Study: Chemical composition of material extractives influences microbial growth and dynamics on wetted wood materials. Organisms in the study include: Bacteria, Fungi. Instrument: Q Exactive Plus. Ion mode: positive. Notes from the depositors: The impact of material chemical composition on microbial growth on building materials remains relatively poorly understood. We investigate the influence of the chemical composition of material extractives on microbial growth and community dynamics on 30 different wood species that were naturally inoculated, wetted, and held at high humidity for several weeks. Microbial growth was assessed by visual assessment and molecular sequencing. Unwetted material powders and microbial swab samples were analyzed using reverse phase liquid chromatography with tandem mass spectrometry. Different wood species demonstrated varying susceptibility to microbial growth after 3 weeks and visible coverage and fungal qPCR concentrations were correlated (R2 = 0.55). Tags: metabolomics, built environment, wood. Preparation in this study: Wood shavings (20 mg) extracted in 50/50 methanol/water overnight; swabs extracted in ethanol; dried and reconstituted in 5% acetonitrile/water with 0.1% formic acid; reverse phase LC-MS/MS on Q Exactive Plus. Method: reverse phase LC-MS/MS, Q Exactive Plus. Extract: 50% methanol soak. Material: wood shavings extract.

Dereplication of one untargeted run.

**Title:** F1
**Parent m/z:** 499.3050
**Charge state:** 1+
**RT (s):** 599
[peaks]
mass=105.0695;height=173 = C8H9+
mass=107.0852;height=202 = C8H11+
mass=119.0854;height=379 = C9H11+
mass=133.1010;height=207 = C10H13+
mass=145.1010;height=282 = C11H13+
mass=161.1325;height=181 = C12H17+
mass=173.1319;height=330 = C13H17+
mass=175.1482;height=324 = C13H19+
mass=185.1319;height=574 = C14H17+
mass=187.1478;height=551 = C14H19+
mass=199.1478;height=322 = C15H19+
mass=201.1630;height=278 = C15H21+
mass=203.1427;height=1000 = C14H19O+
mass=213.1641;height=180 = C16H21+
Call: Composition C30H43O6+; not identified further.

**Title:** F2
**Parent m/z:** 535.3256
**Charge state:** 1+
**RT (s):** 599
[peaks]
mass=119.0853;height=324 = C9H11+
mass=145.1008;height=412 = C11H13+
mass=173.1326;height=278 = C13H17+
mass=175.1483;height=281 = C13H19+
mass=185.1320;height=542 = C14H17+
mass=187.1478;height=1000 = C14H19+
mass=189.1630;height=266 = C14H21+
mass=199.1483;height=278 = C15H19+
mass=201.1633;height=568 = C15H21+
mass=203.1063;height=981 = C13H15O2+
mass=203.1425;height=562 = C14H19O+
mass=203.1790;height=578 = C15H23+
mass=217.1219;height=265 = C14H17O2+
mass=249.1472;height=346 = C15H21O3+
Call: C30H47O8+; most likely C30H46O8 as [M+H]+. No structure assigned.

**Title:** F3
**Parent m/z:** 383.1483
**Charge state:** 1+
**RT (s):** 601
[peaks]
mass=137.0597;height=1000 = C8H9O2+
mass=161.0597;height=500 = C10H9O2+
mass=199.0754;height=399 = C13H11O2+
mass=229.0494;height=148 = C13H9O4+
mass=231.0801;height=348 = C17H11O+
mass=259.0753;height=274
mass=260.0831;height=292 = C18H12O2+•
mass=263.1063;height=287 = C18H15O2+
mass=276.0787;height=167 = C18H12O3+•
mass=277.0857;height=217 = C18H13O3+
mass=291.1011;height=873 = C19H15O3+
mass=292.1071;height=145
mass=305.0808;height=438 = C19H13O4+
mass=323.1278;height=178 = C20H19O4+
Call: Composition C22H23O6+; not identified further.

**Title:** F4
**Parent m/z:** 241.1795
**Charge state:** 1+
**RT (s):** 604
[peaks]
mass=71.0492;height=189 = C4H7O+
mass=81.0698;height=64 = C6H9+
mass=93.0698;height=50 = C7H9+
mass=99.0440;height=1000 = C5H7O2+
mass=105.0333;height=31
mass=107.0854;height=64 = C8H11+
mass=109.1011;height=51 = C8H13+
mass=121.1011;height=76 = C9H13+
mass=123.1170;height=55 = C9H15+
mass=145.1008;height=50 = C11H13+
mass=147.1170;height=90 = C11H15+
mass=163.1482;height=80 = C12H19+
mass=200.2006;height=238
mass=205.1585;height=90 = C14H21O+
Call: Composition C14H25O3+; not identified further.

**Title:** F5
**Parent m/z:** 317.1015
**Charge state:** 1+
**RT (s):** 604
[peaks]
mass=75.0260;height=48
mass=107.0489;height=188 = C7H7O+
mass=123.0440;height=55 = C7H7O2+
mass=135.0438;height=1000 = C8H7O2+
mass=137.0597;height=185 = C8H9O2+
mass=147.0438;height=77 = C9H7O2+
mass=151.0754;height=81 = C9H11O2+
mass=163.0389;height=302 = C9H7O3+
mass=179.0699;height=319 = C10H11O3+
mass=193.0493;height=47 = C10H9O4+
mass=229.0864;height=159 = C14H13O3+
mass=257.0813;height=84 = C15H13O4+
mass=289.1069;height=49 = C16H17O5+
mass=302.0420;height=70
Call: C17H17O6+; most likely C17H16O6 as [M+H]+. No structure assigned.
Possible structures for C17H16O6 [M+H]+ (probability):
  0.10 COc1cc(C2COc3cc(O)ccc3C2=O)cc(OC)c1O
  0.09 violanone, COc1ccc(C2COc3cc(O)ccc3C2=O)c(OC)c1O
  0.08 COc1cc(C2COc3cc(O)ccc3C2=O)cc(O)c1OC (in silico)
  0.73 not listed

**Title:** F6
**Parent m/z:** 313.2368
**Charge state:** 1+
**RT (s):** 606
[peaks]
mass=67.0542;height=104 = C5H7+
mass=81.0699;height=88 = C6H9+
mass=91.0541;height=1000 = C7H7+
mass=92.0574;height=56
mass=93.0698;height=71 = C7H9+
mass=95.0854;height=50 = C7H11+
mass=107.0488;height=45 = C7H7O+
mass=107.0854;height=46 = C8H11+
mass=109.1010;height=136 = C8H13+
mass=119.0853;height=46 = C9H11+
mass=121.1010;height=51 = C9H13+
mass=149.0231;height=440
mass=149.1323;height=39
mass=155.1067;height=52 = C9H15O2+
Call: Composition C18H33O4+; not identified further.

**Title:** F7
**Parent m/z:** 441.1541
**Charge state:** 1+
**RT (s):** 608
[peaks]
mass=151.0750;height=475 = C9H11O2+
mass=175.0745;height=153 = C11H11O2+
mass=215.0698;height=145 = C13H11O3+
mass=291.1001;height=210 = C19H15O3+
mass=303.1010;height=297 = C20H15O3+
mass=307.0968;height=160 = C19H15O4+
mass=309.1106;height=160 = C19H17O4+
mass=319.0956;height=311 = C20H15O4+
mass=321.1106;height=249 = C20H17O4+
mass=322.1186;height=391 = C20H18O4+•
mass=323.1252;height=185
mass=334.1193;height=280 = C21H18O4+•
mass=337.1049;height=244 = C20H17O5+
mass=352.1294;height=1000 = C21H20O5+•
Call: Formula only (level 4): C24H24O8, [M+H]+.

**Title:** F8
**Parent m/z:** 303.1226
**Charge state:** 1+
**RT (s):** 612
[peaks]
mass=69.0698;height=197 = C5H9+
mass=75.0260;height=78
mass=79.0541;height=51 = C6H7+
mass=107.0489;height=260 = C7H7O+
mass=111.1169;height=137
mass=121.0649;height=56 = C8H9O+
mass=123.0439;height=1000 = C7H7O2+
mass=124.0475;height=50
mass=133.0651;height=67 = C9H9O+
mass=137.0596;height=246 = C8H9O2+
mass=149.0594;height=55 = C9H9O2+
mass=161.0599;height=191 = C10H9O2+
mass=167.0702;height=677 = C9H11O3+
mass=286.2188;height=466
Call: C17H19O5+; most likely C17H18O5 as [M+H]+. No structure assigned. Likely class: Isoflavonoids.
Possible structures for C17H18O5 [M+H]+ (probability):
  0.35 COc1ccc(C2COc3cc(O)ccc3C2)c(OC)c1O
  0.14 3-(2-Hydroxy-3,4-dimethoxyphenyl)-7-chromanol, COc1ccc(C2COc3cc(O)ccc3C2)c(O)c1OC
  0.07 Sphaerosin, COc1c(O)ccc(C2COc3cc(O)ccc3C2)c1OC
  0.05 COc1cc(C2COc3cc(O)ccc3C2)cc(O)c1OC
  0.03 COc1cc(OC)c(C2COc3cc(O)ccc3C2)cc1O (in silico)
  0.36 not listed

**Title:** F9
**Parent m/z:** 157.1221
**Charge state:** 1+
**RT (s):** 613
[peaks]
mass=55.0545;height=306 = C4H7+
mass=69.0699;height=1000 = C5H9+
mass=79.0540;height=74 = C6H7+
mass=81.0697;height=286 = C6H9+
mass=83.0491;height=97 = C5H7O+
mass=93.0698;height=219 = C7H9+
mass=95.0854;height=207 = C7H11+
mass=97.0647;height=167 = C6H9O+
mass=97.1010;height=910 = C7H13+
mass=102.0912;height=219
mass=111.1167;height=172 = C8H15+
mass=115.1115;height=75 = C7H15O+
mass=121.1010;height=239 = C9H13+
mass=139.1115;height=498 = C9H15O+
Call: C9H17O2+; most likely C9H16O2 as [M+H]+. No structure assigned. Likely class: Lactones.
Possible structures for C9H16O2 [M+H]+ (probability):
  0.05 Delta-nonalactone, CCCCC1CCCC(=O)O1
  0.04 5-butan-2-yl-3-methyloxolan-2-one, CCC(C)C1CC(C)C(=O)O1
  0.04 3-methyl-6-propyloxan-2-one, CCCC1CCC(C)C(=O)O1
  0.04 7-ethyl-3-methyloxepan-2-one, CCC1CCCC(C)C(=O)O1
  0.83 not listed

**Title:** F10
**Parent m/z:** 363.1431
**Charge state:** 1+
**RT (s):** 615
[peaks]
mass=75.0259;height=31
mass=93.0698;height=72 = C7H9+
mass=95.0857;height=30
mass=109.1012;height=56
mass=121.0645;height=265 = C8H9O+
mass=149.0594;height=220 = C9H9O2+
mass=153.0541;height=54 = C8H9O3+
mass=167.0701;height=71 = C9H11O3+
mass=177.0546;height=143 = C10H9O3+
mass=181.0495;height=57
mass=181.0855;height=186 = C10H13O3+
mass=209.0805;height=1000 = C11H13O4+
mass=210.0843;height=32
mass=291.1964;height=52
Call: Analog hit: Dendrophenol | COc1cc(CCc2cc(OC)c(O)c(OC)c2)ccc1O | [M+H]+ | delta +58.0055 | +C2H2O2. 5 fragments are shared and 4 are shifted. So [M+H]+ of C19H22O7. Treat the relationship as a lead only.

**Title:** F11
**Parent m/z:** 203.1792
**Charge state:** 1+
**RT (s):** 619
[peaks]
mass=55.0179;height=268
mass=81.0696;height=248 = C6H9+
mass=95.0856;height=371 = C7H11+
mass=105.0698;height=306 = C8H9+
mass=109.1010;height=315 = C8H13+
mass=119.0854;height=307 = C9H11+
mass=121.1008;height=237 = C9H13+
mass=133.1013;height=388 = C10H13+
mass=147.1167;height=630 = C11H15+
mass=157.0499;height=208
mass=161.1328;height=245 = C12H17+
mass=175.0756;height=200
mass=185.0596;height=313
mass=203.1796;height=1000 = C15H23+ precursor
Call: Composition C15H23+; not identified further.

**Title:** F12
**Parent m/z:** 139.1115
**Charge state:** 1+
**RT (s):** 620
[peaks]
mass=55.0544;height=173 = C4H7+
mass=69.0698;height=611 = C5H9+
mass=79.0541;height=122 = C6H7+
mass=81.0697;height=326 = C6H9+
mass=83.0489;height=164 = C5H7O+
mass=93.0697;height=265 = C7H9+
mass=95.0854;height=310 = C7H11+
mass=97.0648;height=148 = C6H9O+
mass=97.1012;height=194 = C7H13+
mass=98.9612;height=141
mass=98.9841;height=161
mass=111.0440;height=165
mass=121.1010;height=279 = C9H13+
mass=139.1116;height=1000 = C9H15O+ precursor
Call: Composition C9H15O+; not identified further.

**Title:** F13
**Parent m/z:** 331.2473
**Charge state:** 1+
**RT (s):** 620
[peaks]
mass=81.0697;height=228 = C6H9+
mass=91.0539;height=458 = C7H7+
mass=93.0697;height=238 = C7H9+
mass=95.0856;height=261 = C7H11+
mass=97.1009;height=277 = C7H13+
mass=98.9839;height=250
mass=121.1013;height=542 = C9H13+
mass=125.0959;height=236 = C8H13O+
mass=135.1170;height=376 = C10H15+
mass=149.0232;height=303
mass=149.0594;height=1000 = C9H9O2+
mass=149.1321;height=222 = C11H17+
mass=179.0698;height=257
mass=277.2156;height=664 = C18H29O2+
Call: C18H35O5+; most likely C18H34O5 as [M+H]+. No structure assigned.

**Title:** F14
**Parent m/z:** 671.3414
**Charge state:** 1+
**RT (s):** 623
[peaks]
mass=95.0852;height=122
mass=119.0857;height=185 = C9H11+
mass=133.1011;height=115 = C10H13+
mass=153.0181;height=1000 = C7H5O4+
mass=173.1323;height=186 = C13H17+
mass=175.1479;height=184 = C13H19+
mass=185.1324;height=398 = C14H17+
mass=187.1479;height=537 = C14H19+
mass=199.1481;height=182 = C15H19+
mass=201.1636;height=321 = C15H21+
mass=203.1432;height=211 = C14H19O+
mass=205.1578;height=149
mass=249.1479;height=160 = C15H21O3+
mass=391.2987;height=187 = C28H39O+
Call: Level 3: C37H50O11 | [M+H]+ | CC1(C)CCC2(C(=O)O)CCC3(C)C(=CCC4C5(C)CC(OC(=O)c6cc(O)c(O)c(O)c6)C(O)C(C)(C(=O)O)C5CCC43C)C2C1O or isomer Alternative with the same formula: CC1(C)CCC2(C(=O)O)CCC3(C)C(=CCC4C5(C)CC(O)C(OC(=O)c6cc(O)c(O)c(O)c6)C(C)(C(=O)O)C5CCC43C)C2C1O.

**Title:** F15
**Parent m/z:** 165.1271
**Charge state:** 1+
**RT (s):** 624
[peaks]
mass=59.0491;height=363 = C3H7O+
mass=67.0271;height=49
mass=73.0647;height=1000 = C4H9O+
mass=81.0696;height=53 = C6H9+
mass=95.0855;height=66 = C7H11+
mass=109.1008;height=75 = C8H13+
mass=124.9561;height=421
mass=142.9665;height=454
mass=147.1163;height=134 = C11H15+
mass=162.9706;height=58
mass=165.1273;height=104 = C11H17O+ precursor
Call: C11H17O+; most likely C11H16O as [M+H]+. No structure assigned.

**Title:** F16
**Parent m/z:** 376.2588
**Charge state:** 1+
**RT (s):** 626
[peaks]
mass=83.0853;height=44 = C6H11+
mass=89.0595;height=111
mass=95.0853;height=134 = C7H11+
mass=107.0853;height=105 = C8H11+
mass=109.1010;height=86 = C8H13+
mass=121.1010;height=81 = C9H13+
mass=135.1165;height=400 = C10H15+
mass=151.0961;height=89
mass=153.1270;height=60 = C10H17O+
mass=209.1280;height=57 = C11H17N2O2+
mass=292.2013;height=56 = C16H26N3O2+
mass=293.1849;height=123 = C16H25N2O3+
mass=302.1855;height=183 = C17H24N3O2+
mass=376.2582;height=1000 = C21H34N3O3+ precursor
Call: C21H34N3O3+; most likely C21H33N3O3 as [M+H]+. No structure assigned.
Possible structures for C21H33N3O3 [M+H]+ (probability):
  0.39 CC(C)(C)C(=O)Nc1cc(NC(=O)C(C)(C)C)cc(NC(=O)C(C)(C)C)c1
  0.05 N-[3,5-bis(2-methylbutanoylamino)phenyl]-2-methylbutanamide, CCC(C)C(=O)Nc1cc(NC(=O)C(C)CC)cc(NC(=O)C(C)CC)c1
  0.56 not listed

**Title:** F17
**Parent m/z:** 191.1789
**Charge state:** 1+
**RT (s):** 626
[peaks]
mass=57.0701;height=163 = C4H9+
mass=59.0494;height=904
mass=83.0854;height=125 = C6H11+
mass=93.0698;height=175 = C7H9+
mass=107.0854;height=349 = C8H11+
mass=108.9042;height=112
mass=119.0854;height=162 = C9H11+
mass=121.1010;height=323 = C9H13+
mass=133.1009;height=120 = C10H13+
mass=135.1166;height=1000 = C10H15+
mass=149.0231;height=526
mass=149.1322;height=108 = C11H17+
mass=150.0266;height=231
mass=191.1795;height=198 = C14H23+ precursor
Call: Composition C14H23+; not identified further. Possibly formed in the source.

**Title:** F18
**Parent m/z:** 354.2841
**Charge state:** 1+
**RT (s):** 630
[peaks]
mass=52.9737;height=28
mass=57.0700;height=30
mass=59.0493;height=280 = C3H7O+
mass=87.0437;height=175 = C4H7O2+
mass=95.0498;height=39
mass=103.0752;height=1000 = C5H11O2+
mass=104.0785;height=34
mass=185.1984;height=35
mass=265.9668;height=35
mass=271.3380;height=38
Call: C17H40NO6+; most likely C17H36O6 as [M+NH4]+. No structure assigned. Likely class: Organooxygen compounds.
Possible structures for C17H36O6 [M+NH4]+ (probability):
  0.42 CCCCOCCOCCOCOCCOCCOCCCC
  0.58 not listed

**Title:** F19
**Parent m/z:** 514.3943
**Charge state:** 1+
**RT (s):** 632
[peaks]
mass=57.0700;height=60 = C4H9+
mass=71.0854;height=246 = C5H11+
mass=73.0651;height=57 = C4H9O+
mass=85.0849;height=54
mass=85.1009;height=135 = C6H13+
mass=89.0596;height=1000 = C4H9O2+
mass=117.0913;height=59 = C6H13O2+
mass=133.0858;height=499 = C6H13O3+
mass=209.2395;height=75
mass=297.0491;height=66
mass=508.2859;height=71
Call: C25H56NO9+; most likely C25H52O9 as [M+NH4]+. No structure assigned. Likely class: Organooxygen compounds.
Possible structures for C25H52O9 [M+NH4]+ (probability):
  0.46 CCCCCCCCCOCCOCCOCCOCCOCCOCCOCCOCCO
  0.03 CC(C)CCCCCCOCCOCCOCCOCCOCCOCCOCCOCCO (in silico)
  0.51 not listed

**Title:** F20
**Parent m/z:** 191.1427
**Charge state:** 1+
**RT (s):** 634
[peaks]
mass=57.0701;height=176 = C4H9+
mass=59.0493;height=994 = C3H7O+
mass=69.0333;height=93 = C4H5O+
mass=83.0491;height=111 = C5H7O+
mass=107.0854;height=257 = C8H11+
mass=121.1009;height=238 = C9H13+
mass=131.0853;height=105 = C10H11+
mass=133.1011;height=176 = C10H13+
mass=135.0803;height=208 = C9H11O+
mass=135.1166;height=411 = C10H15+
mass=149.0232;height=470
mass=150.0264;height=89
mass=173.1323;height=191 = C13H17+
mass=191.1428;height=1000 = C13H19O+ precursor
Call: Composition C13H19O+; not identified further.

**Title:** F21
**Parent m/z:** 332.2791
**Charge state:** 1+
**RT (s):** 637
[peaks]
mass=67.0542;height=698 = C5H7+
mass=79.0540;height=246 = C6H7+
mass=81.0698;height=1000 = C6H9+
mass=93.0700;height=330 = C7H9+
mass=95.0853;height=972 = C7H11+
mass=107.0854;height=288 = C8H11+
mass=109.1010;height=637 = C8H13+
mass=121.1011;height=394 = C9H13+
mass=123.1167;height=241 = C9H15+
mass=133.1012;height=302 = C10H13+
mass=135.1169;height=412 = C10H15+
mass=147.1166;height=280 = C11H15+
mass=261.2205;height=288 = C18H29O+
mass=279.2313;height=655 = C18H31O2+
Call: C18H38NO4+; most likely C18H34O4 as [M+NH4]+. No structure assigned.

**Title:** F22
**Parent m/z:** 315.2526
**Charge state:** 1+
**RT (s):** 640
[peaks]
mass=67.0542;height=100 = C5H7+
mass=81.0697;height=146 = C6H9+
mass=91.0541;height=144 = C7H7+
mass=92.0574;height=80
mass=93.0697;height=53 = C7H9+
mass=95.0855;height=170 = C7H11+
mass=107.0490;height=1000 = C7H7O+
mass=107.0855;height=31
mass=109.1009;height=57 = C8H13+
mass=121.1021;height=35
mass=123.1165;height=31
mass=135.1171;height=47 = C10H15+
mass=147.1170;height=31
mass=149.0596;height=257
Call: C18H35O4+; most likely C18H34O4 as [M+H]+. No structure assigned. Likely class: Fatty Acyls.

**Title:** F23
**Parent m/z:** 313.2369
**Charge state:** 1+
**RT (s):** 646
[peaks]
mass=67.0542;height=74 = C5H7+
mass=81.0697;height=75 = C6H9+
mass=91.0541;height=1000 = C7H7+
mass=92.0573;height=55
mass=93.0698;height=82 = C7H9+
mass=95.0854;height=75 = C7H11+
mass=107.0857;height=62 = C8H11+
mass=109.1010;height=55 = C8H13+
mass=121.1012;height=58 = C9H13+
mass=149.0232;height=481
mass=151.1115;height=57 = C10H15O+
mass=235.0750;height=67
mass=277.2156;height=249 = C18H29O2+
mass=295.2268;height=172 = C18H31O3+
Call: Composition C18H33O4+; not identified further.

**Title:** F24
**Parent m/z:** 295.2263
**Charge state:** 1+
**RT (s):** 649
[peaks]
mass=67.0542;height=301 = C5H7+
mass=69.0699;height=240 = C5H9+
mass=81.0698;height=349 = C6H9+
mass=93.0698;height=423 = C7H9+
mass=95.0854;height=316 = C7H11+
mass=107.0853;height=277 = C8H11+
mass=109.1010;height=241 = C8H13+
mass=121.1008;height=314 = C9H13+
mass=151.1116;height=273 = C10H15O+
mass=157.0496;height=460
mass=207.0802;height=513
mass=235.0753;height=712
mass=277.2159;height=1000 = C18H29O2+
mass=295.2258;height=369 = C18H31O3+ precursor
Call: Composition C18H31O3+; not identified further.

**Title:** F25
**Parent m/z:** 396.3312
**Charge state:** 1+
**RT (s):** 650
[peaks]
mass=57.0699;height=86 = C4H9+
mass=71.0854;height=99 = C5H11+
mass=75.0259;height=114
mass=85.1009;height=66 = C6H13+
mass=89.0595;height=1000 = C4H9O2+
mass=133.0858;height=394 = C6H13O3+
mass=168.1189;height=71
mass=239.7366;height=78
Call: C20H46NO6+; most likely C20H42O6 as [M+NH4]+. No structure assigned. Likely class: Organooxygen compounds.
Possible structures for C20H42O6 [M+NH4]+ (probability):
  0.14 2-[2-[2-[2-(2-decoxyethoxy)ethoxy]ethoxy]ethoxy]ethanol, CCCCCCCCCCOCCOCCOCCOCCOCCO
  0.13 CCCCCCCCC(C)OCCOCCOCCOCCOCCO
  0.04 CCCCCCC(C)CCOCCOCCOCCOCCOCCO
  0.03 CCCCCCCC(CC)OCCOCCOCCOCCOCCO
  0.66 not listed

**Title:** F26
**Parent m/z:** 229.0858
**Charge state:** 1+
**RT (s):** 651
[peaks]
mass=57.0700;height=18
mass=67.0541;height=21 = C5H7+
mass=80.0283;height=17
mass=81.0695;height=17 = C6H9+
mass=95.0851;height=26
mass=99.0074;height=162 = C4H3O3+
mass=101.9643;height=34
mass=103.9617;height=16
mass=109.1010;height=18
mass=145.9540;height=16
mass=151.0395;height=53 = C8H7O3+
mass=167.0700;height=25
mass=214.0617;height=20 = C13H10O3+•
mass=229.0856;height=1000 = C14H13O3+ precursor
Call: Composition C14H13O3+; not identified further.

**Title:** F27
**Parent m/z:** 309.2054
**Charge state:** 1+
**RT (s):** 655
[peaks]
mass=55.0544;height=176 = C4H7+
mass=67.0542;height=167 = C5H7+
mass=71.0854;height=165 = C5H11+
mass=89.0596;height=521
mass=107.0854;height=167 = C8H11+
mass=117.0545;height=497 = C5H9O3+
mass=151.0755;height=297 = C9H11O2+
mass=151.0966;height=170 = C6H15O4+
mass=165.0907;height=336 = C10H13O2+
mass=193.1221;height=1000 = C12H17O2+
mass=207.1379;height=154 = C13H19O2+
mass=245.1889;height=204 = C17H25O+
mass=263.2000;height=153 = C17H27O2+
mass=291.1946;height=243 = C18H27O3+
Call: Composition C18H29O4+; not identified further.

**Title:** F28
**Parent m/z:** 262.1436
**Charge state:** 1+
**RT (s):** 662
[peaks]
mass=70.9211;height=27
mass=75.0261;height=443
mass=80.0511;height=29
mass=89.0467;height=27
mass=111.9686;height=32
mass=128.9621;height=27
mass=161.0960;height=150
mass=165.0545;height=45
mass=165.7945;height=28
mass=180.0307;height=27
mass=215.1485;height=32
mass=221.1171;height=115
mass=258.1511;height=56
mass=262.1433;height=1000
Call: Not annotated.

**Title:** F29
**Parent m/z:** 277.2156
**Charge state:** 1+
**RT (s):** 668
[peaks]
mass=67.0542;height=77 = C5H7+
mass=79.0541;height=85 = C6H7+
mass=81.0698;height=102 = C6H9+
mass=93.0698;height=155 = C7H9+
mass=95.0852;height=66 = C7H11+
mass=107.0854;height=70 = C8H11+
mass=115.0389;height=145
mass=121.1012;height=126 = C9H13+
mass=129.0179;height=103
mass=135.1163;height=131 = C10H15+
mass=157.0493;height=492
mass=235.1689;height=1000 = C15H23O2+
mass=236.1727;height=104
mass=277.2155;height=91 = C18H29O2+ precursor
Call: Composition C18H29O2+; not identified further.

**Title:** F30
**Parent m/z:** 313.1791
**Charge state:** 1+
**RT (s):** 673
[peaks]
mass=81.0698;height=32
mass=91.0541;height=1000 = C7H7+
mass=92.0576;height=31
mass=93.0698;height=29
mass=107.0490;height=712 = C7H7O+
mass=121.0645;height=62 = C8H9O+
mass=147.0803;height=46 = C10H11O+
mass=149.0231;height=434 = C8H5O3+
mass=277.2175;height=25
Call: Ion formula probably C20H25O3+.

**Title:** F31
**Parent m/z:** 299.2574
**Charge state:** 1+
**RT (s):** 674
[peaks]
mass=55.0545;height=542 = C4H7+
mass=67.0543;height=529 = C5H7+
mass=69.0699;height=1000 = C5H9+
mass=81.0698;height=992 = C6H9+
mass=83.0855;height=878 = C6H11+
mass=93.0697;height=381 = C7H9+
mass=95.0853;height=889 = C7H11+
mass=97.1010;height=732 = C7H13+
mass=109.1012;height=579 = C8H13+
mass=119.0853;height=355 = C9H11+
mass=121.1010;height=595 = C9H13+
mass=133.1012;height=449 = C10H13+
mass=135.1164;height=459 = C10H15+
mass=149.1328;height=441 = C11H17+
Call: Composition C18H35O3+; not identified further.

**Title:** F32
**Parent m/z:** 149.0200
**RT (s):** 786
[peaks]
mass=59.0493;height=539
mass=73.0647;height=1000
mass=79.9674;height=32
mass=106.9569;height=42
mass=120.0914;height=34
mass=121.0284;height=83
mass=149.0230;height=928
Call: Not annotated.

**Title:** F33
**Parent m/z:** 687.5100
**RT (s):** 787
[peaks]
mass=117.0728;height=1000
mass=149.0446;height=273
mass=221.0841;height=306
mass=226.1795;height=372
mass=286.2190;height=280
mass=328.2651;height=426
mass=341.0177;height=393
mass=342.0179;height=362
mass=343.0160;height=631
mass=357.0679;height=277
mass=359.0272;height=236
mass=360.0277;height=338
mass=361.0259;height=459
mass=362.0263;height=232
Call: Unassigned.

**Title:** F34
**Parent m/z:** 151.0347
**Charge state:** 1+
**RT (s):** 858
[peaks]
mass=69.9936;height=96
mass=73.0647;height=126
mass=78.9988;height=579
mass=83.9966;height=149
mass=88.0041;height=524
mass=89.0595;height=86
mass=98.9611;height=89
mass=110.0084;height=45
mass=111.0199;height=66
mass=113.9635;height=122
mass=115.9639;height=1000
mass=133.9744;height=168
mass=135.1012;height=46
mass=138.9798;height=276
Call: Unassigned.

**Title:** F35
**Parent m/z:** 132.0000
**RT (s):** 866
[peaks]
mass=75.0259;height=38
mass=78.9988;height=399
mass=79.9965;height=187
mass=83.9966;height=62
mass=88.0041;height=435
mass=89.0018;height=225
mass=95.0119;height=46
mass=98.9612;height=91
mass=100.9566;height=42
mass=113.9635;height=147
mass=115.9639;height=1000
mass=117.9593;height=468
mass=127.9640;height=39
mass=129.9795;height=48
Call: Not annotated.

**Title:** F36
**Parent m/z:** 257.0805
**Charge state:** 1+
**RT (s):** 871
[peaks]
mass=79.9183;height=57
mass=105.0336;height=80 = C7H5O+
mass=123.0614;height=73
mass=133.0648;height=106 = C9H9O+
mass=137.0235;height=595 = C7H5O3+
mass=137.0597;height=288 = C8H9O2+
mass=137.9640;height=130
mass=147.0438;height=385 = C9H7O2+
mass=160.9546;height=67
mass=211.0754;height=93 = C14H11O2+
mass=216.0191;height=81
mass=229.0843;height=79 = C14H13O3+
mass=239.0694;height=282 = C15H11O3+
mass=257.0804;height=1000 = C15H13O4+ precursor
Call: C15H13O4+; most likely C15H12O4 as [M+H]+. No structure assigned.
Possible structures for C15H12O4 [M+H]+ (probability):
  0.19 isoliquiritigenin, O=C(C=Cc1ccc(O)cc1)c1ccc(O)cc1O
  0.11 Liquiritigenin, O=C1CC(c2ccc(O)cc2)Oc2cc(O)ccc21
  0.08 O=C1C(=C2C=CC(O)=CC2)COc2cc(O)ccc21
  0.04 2-Dehydro-O-desmethylangolensin, C=C(C(=O)c1ccc(O)cc1O)c1ccc(O)cc1
  0.58 not listed
